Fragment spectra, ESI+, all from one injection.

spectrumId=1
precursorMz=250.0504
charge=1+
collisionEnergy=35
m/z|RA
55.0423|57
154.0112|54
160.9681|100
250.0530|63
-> The ion is C7H17KNO4S+. This ion alone may not settle the call. Confidence 0.98. Retention 22.7 min.

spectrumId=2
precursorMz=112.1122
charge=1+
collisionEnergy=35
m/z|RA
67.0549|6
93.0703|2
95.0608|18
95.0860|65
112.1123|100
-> The ion is C7H14N+. Confidence 1.00. Retention 22.4 min.

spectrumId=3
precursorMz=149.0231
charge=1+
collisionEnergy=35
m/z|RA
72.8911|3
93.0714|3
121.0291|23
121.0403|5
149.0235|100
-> The ion is C8H5O3+. Confidence 0.91. Retention 22.5 min.

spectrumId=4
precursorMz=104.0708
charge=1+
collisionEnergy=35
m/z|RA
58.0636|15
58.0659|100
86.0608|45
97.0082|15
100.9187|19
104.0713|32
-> The ion is C4H10NO2+. Confidence 0.90. Retention 22.5 min.
Candidates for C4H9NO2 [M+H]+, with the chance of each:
- HBA, CC(O)CC(N)=O (0.11)
- 3-aminoisobutanoic acid, CC(CN)C(=O)O (0.03)
- none of these (0.86)

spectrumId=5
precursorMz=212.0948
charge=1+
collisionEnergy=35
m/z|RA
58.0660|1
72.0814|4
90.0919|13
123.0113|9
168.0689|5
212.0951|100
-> The ion is C7H18NO4S+. Confidence 1.00. Retention 22.6 min.
Candidates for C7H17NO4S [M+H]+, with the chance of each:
- C[N+](C)(CCO)CCCS(=O)(=O)[O-] (0.30)
- none of these (0.70)

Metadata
Organism or sample type: Homo sapiens
Mass spectrometer: Thermo Q Exactive Orbitrap
Material: primary NK cells from blood
Time: day 3
Treatment: IL-2 and IL-15 stimulation
Project: Primary human and mouse NK cell metabolomics
